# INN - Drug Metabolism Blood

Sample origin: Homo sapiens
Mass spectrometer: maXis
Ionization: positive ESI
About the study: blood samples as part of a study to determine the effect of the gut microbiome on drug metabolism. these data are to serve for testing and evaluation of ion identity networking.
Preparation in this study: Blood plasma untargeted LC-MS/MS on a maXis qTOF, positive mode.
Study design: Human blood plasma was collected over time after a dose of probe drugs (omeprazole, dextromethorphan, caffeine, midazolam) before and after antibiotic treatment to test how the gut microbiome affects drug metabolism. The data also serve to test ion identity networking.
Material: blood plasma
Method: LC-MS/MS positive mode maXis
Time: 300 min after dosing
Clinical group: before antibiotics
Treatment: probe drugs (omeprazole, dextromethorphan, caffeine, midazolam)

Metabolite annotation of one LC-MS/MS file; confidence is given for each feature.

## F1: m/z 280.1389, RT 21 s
INTENSE [over 30%]: 216.1213 [C10H18NO4+ (loss of CH2O2 + H2O)]; 262.1281 [C11H20NO6+ (loss of H2O)]
MODERATE [10 to 30%]: 113.0174; 160.0989; 191.0144; 217.1275; 244.1173 [C11H18NO5+ (loss of 2 H2O)]; 263.1351
FAINT [up to 10%]: 85.0266 [C4H5O2+]; 130.0863 [C6H12NO2+]; 150.0876; 159.9469; 160.0614 [C6H10NO4+]; 160.0806; 161.0677; 180.0959; 196.9973; 197.0984; 235.1535; 262.0882; 263.0532; 280.1395 [precursor]
Interpretation: Ion C11H22NO7+, likely [M+H]+ of C11H21NO7; structure open. Likely class: Carboxylic acids and derivatives. Estimated probability 0.94.
Candidates for C11H21NO7 [M+H]+, with the chance of each: N-(1-Deoxy-1-fructosyl)valine, CC(C)C(NCC1(O)OC(CO)C(O)C1O)C(=O)O (7%); CC(C)C(NC(C=O)C(O)C(O)C(O)CO)C(=O)O (7%); N-(1-deoxy-fructopyranos-1-yl)-valine betaine, CC(C)C(NCC1(O)OCC(O)C(O)C1O)C(=O)O (4%); something else (82%)

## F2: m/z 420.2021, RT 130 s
INTENSE [over 30%]: 420.2015 [precursor]
MODERATE [10 to 30%]: 244.1672
FAINT [up to 10%]: 90.9798; 131.0330 [C5H7O4+]; 133.0632; 145.0612; 157.0640 [C11H9O+]; 158.0676; 159.0728; 161.0866; 171.0800 [C12H11O+]; 199.1112 [C14H15O+]; 201.0912 [C13H13O2+]; 201.1256 [C14H17O+]; 202.1288; 203.1369; 211.8449; 215.1410 [C15H19O+]; 227.1414 [C16H19O+]; 245.1759 [C13H25O4+]; 316.1099; 376.9635
Interpretation: Composition C22H30NO7+; not identified further. Estimated probability 1.00.

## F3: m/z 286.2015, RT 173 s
INTENSE [over 30%]: 286.2017 [precursor]
MODERATE [10 to 30%]: 85.0277 [C4H5O2+]; 227.1293 [C12H19O4+ (loss of C3H9N)]
FAINT [up to 10%]: 82.9440; 86.0309; 98.1058; 125.0969 [C8H13O+]; 144.1022 [C7H14NO2+]; 167.0121; 187.8559; 189.0875; 208.0614; 219.0739; 226.9144; 228.1281; 247.9995; 249.1358
Interpretation: CAR 8:1, C15H27NO4, [M+H]+; acylcarnitine by its class-specific fragments. The chain is known only by its carbons and double bonds.

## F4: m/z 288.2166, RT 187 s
INTENSE [over 30%]: 85.0273 [C4H5O2+]; 288.2177 [precursor]
MODERATE [10 to 30%]: 229.1417 [C12H21O4+ (loss of C3H9N)]
FAINT [up to 10%]: 86.0317; 121.0140; 137.0070; 186.9831; 200.1063; 205.1111; 212.9193; 217.1177; 220.9386; 223.1149; 226.8862; 231.0991; 240.1135; 246.1115; 247.0666; 265.7274; 268.1208; 271.1791; 283.0885
Interpretation: Composition C15H30NO4+; not identified further. Estimated probability 0.95.

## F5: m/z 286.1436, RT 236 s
INTENSE [over 30%]: 201.0550 [C12H9O3+ (loss of C5H11N)]; 286.1422 [precursor]
FAINT [up to 10%]: 112.0714; 129.1371; 135.0426 [C8H7O2+]; 157.0626; 160.9243; 171.0437 [C11H7O2+]; 174.0586; 184.1412; 185.0925; 202.0623; 230.1940; 239.1176; 239.2029; 243.1390 [C16H19O2+ (loss of HNCO)]; 267.1968; 268.2603; 282.9228
Interpretation: Composition C17H20NO3+; not identified further. Likely class: Benzodioxoles. Estimated probability 0.99.

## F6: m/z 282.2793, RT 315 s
INTENSE [over 30%]: 83.0863 [C6H11+]; 97.1013 [C7H13+]; 109.0984; 282.2794 [precursor]
MODERATE [10 to 30%]: 81.0697 [C6H9+]; 95.0857 [C7H11+]; 110.1099; 114.0912 [C6H12NO+]; 122.1026; 125.1333 [C9H17+]; 137.1319 [C10H17+]; 139.1064; 149.1338 [C11H17+]; 151.1159; 161.1362; 163.1481; 177.1584; 179.1423; 181.1588 [C12H21O+]; 245.2271; 247.2446 [C18H31+ (loss of H2O + NH3)]; 265.2512 [C18H33O+ (loss of NH3)]
Interpretation: Composition C18H36NO+; not identified further. Estimated probability 0.97.
